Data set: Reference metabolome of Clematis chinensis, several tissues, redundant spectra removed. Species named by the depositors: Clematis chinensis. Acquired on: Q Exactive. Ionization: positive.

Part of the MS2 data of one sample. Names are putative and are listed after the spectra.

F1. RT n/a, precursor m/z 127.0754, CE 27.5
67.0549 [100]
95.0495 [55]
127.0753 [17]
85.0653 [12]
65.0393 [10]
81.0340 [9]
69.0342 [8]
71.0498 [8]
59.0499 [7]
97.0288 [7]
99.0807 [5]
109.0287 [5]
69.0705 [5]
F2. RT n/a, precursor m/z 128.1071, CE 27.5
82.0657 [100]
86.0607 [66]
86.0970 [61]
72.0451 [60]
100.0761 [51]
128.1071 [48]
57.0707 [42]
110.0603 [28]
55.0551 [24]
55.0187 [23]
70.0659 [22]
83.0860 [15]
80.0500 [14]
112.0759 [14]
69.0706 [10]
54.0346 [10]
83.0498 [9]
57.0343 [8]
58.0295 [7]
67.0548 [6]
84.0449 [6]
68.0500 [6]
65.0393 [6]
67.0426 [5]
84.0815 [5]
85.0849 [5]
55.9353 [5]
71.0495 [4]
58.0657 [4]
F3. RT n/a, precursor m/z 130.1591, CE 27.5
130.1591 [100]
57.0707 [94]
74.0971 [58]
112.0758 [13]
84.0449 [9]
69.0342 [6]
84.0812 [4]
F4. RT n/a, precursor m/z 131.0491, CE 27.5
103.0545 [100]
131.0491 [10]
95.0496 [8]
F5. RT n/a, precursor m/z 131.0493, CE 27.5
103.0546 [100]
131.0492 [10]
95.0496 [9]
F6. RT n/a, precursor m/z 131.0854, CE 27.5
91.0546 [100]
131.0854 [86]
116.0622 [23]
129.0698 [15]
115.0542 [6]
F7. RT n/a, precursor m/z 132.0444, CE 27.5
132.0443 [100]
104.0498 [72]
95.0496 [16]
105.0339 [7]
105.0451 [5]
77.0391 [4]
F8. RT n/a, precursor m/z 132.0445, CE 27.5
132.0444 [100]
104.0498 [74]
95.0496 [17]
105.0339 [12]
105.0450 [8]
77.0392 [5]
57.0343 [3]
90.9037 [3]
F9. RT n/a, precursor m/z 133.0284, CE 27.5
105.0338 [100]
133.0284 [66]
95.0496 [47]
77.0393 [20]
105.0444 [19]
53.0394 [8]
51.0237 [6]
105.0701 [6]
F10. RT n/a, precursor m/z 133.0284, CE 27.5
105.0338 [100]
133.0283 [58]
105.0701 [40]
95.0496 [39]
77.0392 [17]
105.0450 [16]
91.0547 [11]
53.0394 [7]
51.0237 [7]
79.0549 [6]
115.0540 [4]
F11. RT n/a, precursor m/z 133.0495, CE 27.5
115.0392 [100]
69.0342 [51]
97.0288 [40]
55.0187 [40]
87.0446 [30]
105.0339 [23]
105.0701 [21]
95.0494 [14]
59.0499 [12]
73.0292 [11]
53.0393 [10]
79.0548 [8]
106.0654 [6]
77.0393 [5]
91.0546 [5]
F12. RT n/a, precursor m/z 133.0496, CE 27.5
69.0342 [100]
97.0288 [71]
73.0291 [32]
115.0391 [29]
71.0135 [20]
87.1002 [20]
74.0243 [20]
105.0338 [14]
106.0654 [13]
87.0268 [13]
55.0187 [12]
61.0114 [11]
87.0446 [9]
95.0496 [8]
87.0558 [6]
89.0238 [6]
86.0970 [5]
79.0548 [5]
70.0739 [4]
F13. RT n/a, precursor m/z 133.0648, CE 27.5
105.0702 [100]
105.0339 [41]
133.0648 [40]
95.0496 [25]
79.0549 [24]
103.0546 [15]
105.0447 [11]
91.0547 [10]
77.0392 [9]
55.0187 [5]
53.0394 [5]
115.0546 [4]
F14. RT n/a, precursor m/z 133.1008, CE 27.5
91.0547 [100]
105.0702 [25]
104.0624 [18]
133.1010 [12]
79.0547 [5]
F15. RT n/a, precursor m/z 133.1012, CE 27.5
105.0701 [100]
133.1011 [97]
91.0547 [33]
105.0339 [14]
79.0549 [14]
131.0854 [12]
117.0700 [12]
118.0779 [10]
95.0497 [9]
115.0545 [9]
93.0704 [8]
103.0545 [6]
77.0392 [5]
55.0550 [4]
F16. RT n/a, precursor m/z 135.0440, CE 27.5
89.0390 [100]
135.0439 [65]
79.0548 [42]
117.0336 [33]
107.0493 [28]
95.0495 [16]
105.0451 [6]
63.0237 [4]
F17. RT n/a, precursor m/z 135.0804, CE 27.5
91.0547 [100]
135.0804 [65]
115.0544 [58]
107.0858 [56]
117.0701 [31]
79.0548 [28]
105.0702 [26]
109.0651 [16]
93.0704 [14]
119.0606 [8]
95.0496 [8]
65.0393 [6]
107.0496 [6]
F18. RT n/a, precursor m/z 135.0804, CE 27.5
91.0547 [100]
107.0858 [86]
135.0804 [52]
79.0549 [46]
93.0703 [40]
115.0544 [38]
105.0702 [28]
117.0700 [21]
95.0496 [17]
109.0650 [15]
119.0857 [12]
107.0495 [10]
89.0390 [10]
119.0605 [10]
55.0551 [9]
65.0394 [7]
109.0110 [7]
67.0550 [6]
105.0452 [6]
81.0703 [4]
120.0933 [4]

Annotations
F1 (127.0754): Ion formula C7H11O2+; adduct and structure open.
Candidates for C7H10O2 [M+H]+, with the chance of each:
- Methyl sorbate, CC=CC=CC(=O)OC (0.32)
- none of these (0.68)
Peak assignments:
- 127.0753 C7H11O2+ (precursor)
- 99.0807 C6H11O+ (CO lost)
- 97.0288 C5H5O2+ (C2H6 lost)
- 95.0495 C6H7O+ (CH4O lost)
- 85.0653 C5H9O+ (C2H2O lost)
- 81.0340 C5H5O+ (C2H6O lost)
- 71.0498 C4H7O+ (C3H4O lost)
- 69.0705 C5H9+ (C2H2O2 lost)
- 69.0342 C4H5O+ (C3H6O lost)
- 67.0549 C5H7+ (C2H4O2 lost)
- 65.0393 C5H5+ (C2H6O2 lost)
- 59.0499 C3H7O+ (C4H4O lost)
F2 (128.1071): Ion formula C7H14NO+; adduct and structure open. (p = 0.99).
Peak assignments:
- 128.1071 C7H14NO+ (precursor)
- 112.0759 C6H10NO+ (CH4 lost)
- 100.0761 C5H10NO+ (C2H4 lost)
- 86.0970 C5H12N+ (C2H2O lost)
- 86.0607 C4H8NO+ (C3H6 lost)
- 84.0815 C5H10N+ (C2H4O lost)
- 84.0449 C4H6NO+ (C3H8 lost)
- 83.0860 C6H11+ (CH3NO lost)
- 83.0498 C5H7O+ (C2H7N lost)
- 82.0657 C5H8N+ (C2H6O lost)
- 80.0500 C5H6N+ (C2H8O lost)
- 72.0451 C3H6NO+ (C4H8 lost)
- 71.0495 C4H7O+ (C3H7N lost)
- 70.0659 C4H8N+ (C3H6O lost)
- 69.0706 C5H9+ (C2H5NO lost)
- 68.0500 C4H6N+ (C3H8O lost)
- 67.0548 C5H7+ (C2H7NO lost)
- 65.0393 C5H5+ (C2H9NO lost)
- 58.0657 C3H8N+ (C4H6O lost)
- 58.0295 C2H4NO+ (C5H10 lost)
- 57.0707 C4H9+ (C3H5NO lost)
- 57.0343 C3H5O+ (C4H9N lost)
- 55.0551 C4H7+ (C3H7NO lost)
- 55.0187 C3H3O+ (C4H11N lost)
- 54.0346 C3H4N+ (C4H10O lost)
F3 (130.1591): Ion formula C8H20N+; adduct and structure open. Likely class: Organonitrogen compounds. (p = 0.99).
Peak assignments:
- 130.1591 C8H20N+ (precursor)
- 74.0971 C4H12N+ (C4H8 lost)
- 57.0707 C4H9+ (C4H11N lost)
F4 (131.0491): Ion formula C9H7O+; adduct and structure open.
Peak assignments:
- 131.0491 C9H7O+ (precursor)
- 103.0545 C8H7+ (CO lost)
F5 (131.0493): Ion formula C9H7O+; adduct and structure open. (p = 1.00).
Peak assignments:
- 131.0492 C9H7O+ (precursor)
- 103.0546 C8H7+ (CO lost)
F6 (131.0854): Ion formula C10H11+; adduct and structure open. Likely class: Benzene and substituted derivatives. (p = 1.00).
Peak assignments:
- 131.0854 C10H11+ (precursor)
- 116.0622 C9H8+•
- 115.0542 C9H7+ (CH4 lost)
- 91.0546 C7H7+ (C3H4 lost)
F7 (132.0444): Ion formula C8H6NO+; adduct and structure open. (p = 1.00).
Peak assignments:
- 132.0443 C8H6NO+ (precursor)
- 105.0339 C7H5O+ (HCN lost)
- 104.0498 C7H6N+ (CO lost)
- 77.0391 C6H5+ (C2HNO lost)
F8 (132.0445): Ion formula C8H6NO+; adduct and structure open. (p = 1.00).
Peak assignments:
- 132.0444 C8H6NO+ (precursor)
- 105.0339 C7H5O+ (HCN lost)
- 104.0498 C7H6N+ (CO lost)
- 77.0392 C6H5+ (C2HNO lost)
F9 (133.0284): Ion formula C8H5O2+; adduct and structure open. (p = 1.00).
Candidates, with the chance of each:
- 2-carboxybenzaldehyde, O=Cc1ccccc1C(=O)O as [M+H-H2O]+ (0.07)
- pentalene-1,6-dione, O=c1ccc2ccc(=O)c1=2 as [M+H]+ (0.06)
- bicyclo[4.2.0]octa-1(8),3,5-triene-2,7-dione, O=c1cccc2c(=O)cc1-2 as [M+H]+ (0.04)
- pentalene-1,4-dione, O=c1ccc2c(=O)ccc1=2 as [M+H]+ (0.04)
- none of these (0.79)
Peak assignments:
- 133.0284 C8H5O2+ (precursor)
- 105.0338 C7H5O+ (CO lost)
- 77.0393 C6H5+ (C2O2 lost)
- 51.0237 C4H3+ (C4H2O2 lost)
F10 (133.0284): Ion formula C8H5O2+; adduct and structure open. (p = 1.00).
Candidates, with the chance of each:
- 2-carboxybenzaldehyde, O=Cc1ccccc1C(=O)O as [M+H-H2O]+ (0.07)
- pentalene-1,6-dione, O=c1ccc2ccc(=O)c1=2 as [M+H]+ (0.06)
- bicyclo[4.2.0]octa-1(8),3,5-triene-2,7-dione, O=c1cccc2c(=O)cc1-2 as [M+H]+ (0.04)
- pentalene-1,4-dione, O=c1ccc2c(=O)ccc1=2 as [M+H]+ (0.04)
- none of these (0.79)
Peak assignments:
- 133.0283 C8H5O2+ (precursor)
- 105.0338 C7H5O+ (CO lost)
- 77.0392 C6H5+ (C2O2 lost)
- 51.0237 C4H3+ (C4H2O2 lost)
F11 (133.0495): Likely formula C5H8O4 ([M+H]+, ion C5H9O4+).
Candidates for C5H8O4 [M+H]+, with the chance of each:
- 3,5-dihydroxy-3-methyloxolan-2-one, CC1(O)CC(O)OC1=O (0.11)
- 4,5-Dihydroxy-2,3-pentanedione, CC(=O)C(=O)C(O)CO (0.09)
- CC1(O)C(=O)OCC1O (0.06)
- none of these (0.74)
Peak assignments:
- 115.0392 C5H7O3+ (H2O lost)
- 97.0288 C5H5O2+ (2 H2O lost)
- 87.0446 C4H7O2+ (CH2O2 lost)
- 73.0292 C3H5O2+ (C2H4O2 lost)
- 69.0342 C4H5O+ (CH2O2 + H2O lost)
- 59.0499 C3H7O+ (C2H2O3 lost)
- 55.0187 C3H3O+ (C2H6O3 lost)
- 53.0393 C4H5+ (CH4O4 lost)
F12 (133.0496): Ion formula C5H9O4+; adduct and structure open. (p = 0.99).
Peak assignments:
- 115.0391 C5H7O3+ (H2O lost)
- 97.0288 C5H5O2+ (2 H2O lost)
- 89.0238 C3H5O3+ (C2H4O lost)
- 87.0446 C4H7O2+ (CH2O2 lost)
- 73.0291 C3H5O2+ (C2H4O2 lost)
- 71.0135 C3H3O2+ (C2H6O2 lost)
- 69.0342 C4H5O+ (CH2O2 + H2O lost)
- 55.0187 C3H3O+ (C2H6O3 lost)
F13 (133.0648): Ion formula C9H9O+; adduct and structure open. (p = 1.00).
Peak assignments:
- 133.0648 C9H9O+ (precursor)
- 115.0546 C9H7+ (H2O lost)
- 105.0702 C8H9+ (CO lost)
- 105.0339 C7H5O+ (C2H4 lost)
- 103.0546 C8H7+ (CH2O lost)
- 95.0496 C6H7O+ (C3H2 lost)
- 91.0547 C7H7+ (C2H2O lost)
- 79.0549 C6H7+ (C3H2O lost)
- 77.0392 C6H5+ (C3H4O lost)
- 55.0187 C3H3O+ (C6H6 lost)
- 53.0394 C4H5+ (C5H4O lost)
F14 (133.1008): Ion formula C10H13+; adduct and structure open.
Peak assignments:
- 133.1010 C10H13+ (precursor)
- 105.0702 C8H9+ (C2H4 lost)
- 104.0624 C8H8+•
- 91.0547 C7H7+ (C3H6 lost)
- 79.0547 C6H7+ (C4H6 lost)
F15 (133.1012): Ion formula C10H13+; adduct and structure open. Likely class: Benzene and substituted derivatives.
Peak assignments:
- 133.1011 C10H13+ (precursor)
- 118.0779 C9H10+•
- 117.0700 C9H9+ (CH4 lost)
- 105.0701 C8H9+ (C2H4 lost)
- 103.0545 C8H7+ (C2H6 lost)
- 93.0704 C7H9+ (C3H4 lost)
- 91.0547 C7H7+ (C3H6 lost)
- 79.0549 C6H7+ (C4H6 lost)
- 77.0392 C6H5+ (C4H8 lost)
- 55.0550 C4H7+ (C6H6 lost)
F16 (135.0440): Level 3: related to the [M+H-H2O]+ ion of Tropic acid, O=C(O)C(CO)c1ccccc1, with -CH2 (-14.0157 Da). Ion formula C8H7O2+. Treat the relationship as a lead only.
Peak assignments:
- 135.0439 C8H7O2+ (precursor)
- 117.0336 C8H5O+ (H2O lost)
- 107.0493 C7H7O+ (CO lost)
- 89.0390 C7H5+ (CH2O2 lost)
- 79.0548 C6H7+ (C2O2 lost)
- 63.0237 C5H3+ (C3H4O2 lost)
F17 (135.0804): Ion formula C9H11O+; adduct and structure open. (p = 1.00).
Peak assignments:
- 135.0804 C9H11O+ (precursor)
- 117.0701 C9H9+ (H2O lost)
- 109.0651 C7H9O+ (C2H2 lost)
- 107.0858 C8H11+ (CO lost)
- 107.0496 C7H7O+ (C2H4 lost)
- 105.0702 C8H9+ (CH2O lost)
- 95.0496 C6H7O+ (C3H4 lost)
- 93.0704 C7H9+ (C2H2O lost)
- 91.0547 C7H7+ (C2H4O lost)
- 79.0548 C6H7+ (C3H4O lost)
- 65.0393 C5H5+ (C4H6O lost)
F18 (135.0804): Ion formula C9H11O+; adduct and structure open.
Peak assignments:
- 135.0804 C9H11O+ (precursor)
- 117.0700 C9H9+ (H2O lost)
- 109.0650 C7H9O+ (C2H2 lost)
- 107.0858 C8H11+ (CO lost)
- 107.0495 C7H7O+ (C2H4 lost)
- 105.0702 C8H9+ (CH2O lost)
- 95.0496 C6H7O+ (C3H4 lost)
- 93.0703 C7H9+ (C2H2O lost)
- 91.0547 C7H7+ (C2H4O lost)
- 89.0390 C7H5+ (C2H6O lost)
- 81.0703 C6H9+ (C3H2O lost)
- 79.0549 C6H7+ (C3H4O lost)
- 67.0550 C5H7+ (C4H4O lost)
- 65.0394 C5H5+ (C4H6O lost)
- 55.0551 C4H7+ (C5H4O lost)
